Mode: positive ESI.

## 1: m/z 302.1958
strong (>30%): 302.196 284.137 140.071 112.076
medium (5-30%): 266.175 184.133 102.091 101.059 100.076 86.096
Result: The ion is C15H28NO5+. (p = 0.99). Retention time: 159 s.
Peaks:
  302.196 = C15H28NO5+ precursor
  266.175 = C15H24NO3+ (2 H2O lost)
  184.133 = C10H18NO2+
  140.071 = C7H10NO2+
  112.076 = C6H10NO+
  102.091 = C5H12NO+
  101.059 = C5H9O2+
  100.076 = C5H10NO+
  86.096 = C5H12N+

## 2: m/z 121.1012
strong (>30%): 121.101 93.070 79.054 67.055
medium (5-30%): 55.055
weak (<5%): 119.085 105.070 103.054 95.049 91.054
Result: The ion is C9H13+. May be an in-source fragment. (p = 1.00). Retention time: 161 s.
Peaks:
  93.070 = C7H9+ (C2H4 lost)
  91.054 = C7H7+ (C2H6 lost)
  79.054 = C6H7+ (C3H6 lost)
  67.055 = C5H7+ (C4H6 lost)
  55.055 = C4H7+ (C5H6 lost)

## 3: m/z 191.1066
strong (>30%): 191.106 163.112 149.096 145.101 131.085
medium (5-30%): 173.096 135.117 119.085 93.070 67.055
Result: The ion is C12H15O2+. (p = 1.00). Retention time: 161 s.
Peaks:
  191.106 = C12H15O2+ precursor
  173.096 = C12H13O+ (H2O lost)
  163.112 = C11H15O+ (CO lost)
  149.096 = C10H13O+ (C2H2O lost)
  145.101 = C11H13+ (CH2O2 lost)
  131.085 = C10H11+ (C2H4O2 lost)
  119.085 = C9H11+ (C3H4O2 lost)
  93.070 = C7H9+ (C5H6O2 lost)
  67.055 = C5H7+

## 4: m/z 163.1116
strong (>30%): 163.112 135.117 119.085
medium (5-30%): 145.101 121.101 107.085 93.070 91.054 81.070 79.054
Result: The ion is C11H15O+. (p = 1.00) Possibly an in-source product of scan 3. Retention time: 162 s.
Peaks:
  163.112 = C11H15O+ precursor
  145.101 = C11H13+ (H2O lost)
  119.085 = C9H11+ (C2H4O lost)
  107.085 = C8H11+ (C3H4O lost)
  93.070 = C7H9+ (C4H6O lost)
  91.054 = C7H7+ (C4H8O lost)
  81.070 = C6H9+ (C5H6O lost)
  79.054 = C6H7+ (C5H8O lost)

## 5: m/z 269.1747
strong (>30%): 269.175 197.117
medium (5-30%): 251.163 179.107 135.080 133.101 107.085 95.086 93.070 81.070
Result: Ion C15H25O4+, likely [M+H]+ of C15H24O4; structure open. (p = 0.85). Retention time: 163 s.
Peaks:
  269.175 = C15H25O4+ precursor
  197.117 = C11H17O3+ (C4H8O lost)
  179.107 = C11H15O2+ (C4H10O2 lost)
  135.080 = C9H11O+
  133.101 = C10H13+
  107.085 = C8H11+
  95.086 = C7H11+
  93.070 = C7H9+
  81.070 = C6H9+

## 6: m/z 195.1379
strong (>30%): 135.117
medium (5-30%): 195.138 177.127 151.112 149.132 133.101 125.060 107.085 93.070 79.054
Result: The ion is C12H19O2+. (p = 1.00). Retention time: 163 s.
Peaks:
  195.138 = C12H19O2+ precursor
  177.127 = C12H17O+ (H2O lost)
  151.112 = C10H15O+ (C2H4O lost)
  149.132 = C11H17+ (CH2O2 lost)
  133.101 = C10H13+ (C2H6O2 lost)
  125.060 = C7H9O2+ (C5H10 lost)
  107.085 = C8H11+ (C4H8O2 lost)
  93.070 = C7H9+
  79.054 = C6H7+

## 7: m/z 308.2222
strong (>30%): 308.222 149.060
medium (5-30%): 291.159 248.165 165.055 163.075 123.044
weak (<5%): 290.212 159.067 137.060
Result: Ion C18H30NO3+, likely [M+H]+ of C18H29NO3; structure open. (p = 0.88). Retention time: 164 s.
Chance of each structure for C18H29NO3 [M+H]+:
  Betaxolol, CC(C)NCC(O)COc1ccc(CCOCC2CC2)cc1: 0.24
  CCCCCCCCCNC(Cc1ccc(O)cc1)C(=O)O: 0.05
  CCCCCCCC(C)NC(Cc1ccc(O)cc1)C(=O)O: 0.03
  none of these: 0.68
Peaks:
  308.222 = C18H30NO3+ precursor
  290.212 = C18H28NO2+ (H2O lost)
  248.165 = C15H22NO2+ (C3H8O lost)
  165.055 = C9H9O3+
  163.075 = C10H11O2+
  159.067 = C10H9NO+•
  149.060 = C9H9O2+
  137.060 = C8H9O2+
  123.044 = C7H7O2+

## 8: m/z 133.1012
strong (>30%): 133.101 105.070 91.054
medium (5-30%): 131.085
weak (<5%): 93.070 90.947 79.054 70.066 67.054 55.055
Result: The ion is C10H13+. (p = 1.00). Retention time: 165 s.
Peaks:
  133.101 = C10H13+ precursor
  105.070 = C8H9+ (C2H4 lost)
  91.054 = C7H7+ (C3H6 lost)
  55.055 = C4H7+ (C6H6 lost)

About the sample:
Source given for the study: environmental samples
Mass spectrometer: Q Exactive
Method: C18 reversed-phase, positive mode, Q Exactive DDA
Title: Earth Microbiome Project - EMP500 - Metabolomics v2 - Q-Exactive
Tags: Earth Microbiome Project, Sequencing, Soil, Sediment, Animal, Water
